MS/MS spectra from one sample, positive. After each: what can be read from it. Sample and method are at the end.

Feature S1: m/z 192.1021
- 107.053, 63
- 107.073, 86 (C7H9N+•)
- 108.081, 235 (C7H10N+ (loss of C4H4O2))
- 122.061, 138
- 132.081, 85 (C9H10N+ (loss of C2H4O2))
- 134.060, 250 (C8H8NO+ (loss of C3H6O))
- 144.044, 57 (C9H6NO+ (loss of C2H8O))
- 149.081, 40
- 150.092, 464 (C9H12NO+ (loss of C2H2O))
- 151.096, 63
- 164.070, 163 (C9H10NO2+ (loss of C2H4))
- 174.091, 50 (C11H12NO+ (loss of H2O))
- 181.074, 185
- 192.101, 1000 (precursor)
Interpretation: Ion formula C11H14NO2+; adduct and structure open. Observed at 2.2 min.

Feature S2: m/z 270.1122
- 159.067, 74
- 179.083, 112
- 182.061, 104
- 183.068, 69
- 196.076, 125 (C13H10NO+ (loss of C3H6O2))
- 197.095, 152 (C14H13O+ (loss of C2H3NO2))
- 207.103, 77
- 209.085, 467
- 210.092, 86 (C14H12NO+ (loss of C2H4O2))
- 222.089, 72
- 224.107, 1000 (C15H14NO+ (loss of CH2O2))
- 225.110, 204
- 226.123, 147 (C15H16NO+ (loss of CO2))
- 270.113, 939 (precursor)
Interpretation: Likely formula C16H15NO3 ([M+H]+, ion C16H16NO3+). Observed at 1.2 min.

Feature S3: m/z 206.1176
- 117.060, 97
- 118.065, 166 (C8H8N+ (loss of C4H8O2))
- 119.071, 189
- 128.062, 271 (C10H8+•)
- 129.068, 131
- 132.081, 200 (C9H10N+ (loss of C3H6O2))
- 143.087, 115
- 144.080, 235 (C10H10N+ (loss of C2H6O2))
- 145.088, 210 (C10H11N+•)
- 147.101, 113
- 159.098, 120
- 160.112, 1000 (C11H14N+ (loss of CH2O2))
- 161.117, 96
- 206.117, 968 (precursor)
Interpretation: Ion formula C12H16NO2+; adduct and structure open. Observed at 0.5 min.

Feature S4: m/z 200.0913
- 108.046, 21
- 108.081, 94 (C7H10N+ (loss of C2H4O4))
- 109.088, 34
- 110.097, 123 (C7H12N+ (loss of C2H2O4))
- 112.075, 58 (C6H10NO+ (loss of C3H4O3))
- 123.068, 25
- 136.076, 1000 (C8H10NO+ (loss of CH2O2 + H2O))
- 137.079, 119
- 138.091, 41 (C8H12NO+ (loss of CH2O3))
- 154.087, 243 (C8H12NO2+ (loss of CH2O2))
- 164.072, 31
- 182.080, 165 (C9H12NO3+ (loss of H2O))
- 183.083, 32
Interpretation: Likely formula C9H13NO4 ([M+H]+, ion C9H14NO4+). Observed at 0.8 min.

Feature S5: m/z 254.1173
- 165.069, 82 (C13H9+ (loss of C3H7NO2))
- 166.075, 191
- 167.073, 118 (C12H9N+•)
- 180.082, 144
- 181.100, 167 (C14H13+ (loss of C2H3NO2))
- 191.087, 83
- 193.089, 562 (C14H11N+•)
- 194.092, 75
- 206.098, 113
- 207.102, 83
- 208.112, 844 (C15H14N+ (loss of CH2O2))
- 209.115, 181
- 210.127, 91 (C15H16N+ (loss of CO2))
- 254.118, 1000 (precursor)
Interpretation: Likely formula C16H15NO2 ([M+H]+, ion C16H16NO2+). Observed at 1.8 min.

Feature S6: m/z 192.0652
- 104.050, 103 (C7H6N+ (loss of C3H4O3))
- 107.054, 139
- 118.064, 170
- 128.052, 490
- 129.050, 142
- 134.060, 275 (C8H8NO+ (loss of C2H2O2))
- 135.044, 149 (C8H7O2+ (loss of C2H3NO))
- 144.043, 165
- 146.059, 1000 (C9H8NO+ (loss of CH2O2))
- 147.062, 104
- 150.090, 157
- 164.071, 138 (C9H10NO2+ (loss of CO))
- 174.090, 101
- 181.077, 115
Interpretation: Ion formula C10H10NO3+; adduct and structure open. Observed at 2.3 min.
Structure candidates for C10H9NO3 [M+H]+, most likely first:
(2-oxo-2,3-dihydro-1H-indol-3-yl)acetic acid, O=C(O)CC1C(O)=Nc2ccccc21 11%
2-oxo-1,2,3,4-tetrahydroquinoline-4-carboxylic acid, O=C(O)C1CC(O)=Nc2ccccc21 3%
other 86%

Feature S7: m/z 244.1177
- 84.052, 113
- 93.069, 107 (C7H9+ (loss of C4H9NO5))
- 96.045, 139 (C5H6NO+ (loss of C6H12O4))
- 124.077, 118
- 134.097, 394 (C9H12N+ (loss of C2H6O5))
- 137.086, 151
- 138.091, 1000 (C8H12NO+ (loss of C3H6O4))
- 139.094, 230
- 152.106, 193 (C9H14NO+ (loss of C2H4O4))
- 156.081, 143
- 170.123, 101
- 180.102, 460 (C10H14NO2+ (loss of CH2O2 + H2O))
- 184.111, 106
- 198.112, 125 (C10H16NO3+ (loss of CH2O2))
Interpretation: Ion formula C11H18NO5+; adduct and structure open. Observed at 2.3 min.

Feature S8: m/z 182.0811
- 91.059, 37
- 108.082, 168 (C7H10N+ (loss of C2H2O3))
- 109.088, 34
- 110.096, 171 (C7H12N+ (loss of C2O3))
- 112.078, 29
- 119.049, 28
- 123.093, 24
- 136.075, 1000 (C8H10NO+ (loss of CH2O2))
- 137.079, 86
- 138.091, 39
- 154.086, 243 (C8H12NO2+ (loss of CO))
- 155.089, 60
- 164.070, 35
- 182.083, 156 (precursor)
Interpretation: Ion formula C9H12NO3+; adduct and structure open. Observed at 0.9 min.

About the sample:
Organism or sample type: Mus musculus
Mass spectrometer: impact
Study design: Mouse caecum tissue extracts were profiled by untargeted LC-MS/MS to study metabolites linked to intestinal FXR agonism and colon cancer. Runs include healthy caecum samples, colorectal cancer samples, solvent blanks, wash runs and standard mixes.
Extract: methanol-water (1:1)
Health: healthy
Method: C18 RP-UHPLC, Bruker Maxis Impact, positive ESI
Material: caecum tissue
Data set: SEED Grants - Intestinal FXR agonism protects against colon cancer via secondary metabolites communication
Keywords: SEED Grants, Mouse, GNPS, Metabolomics
MassIVE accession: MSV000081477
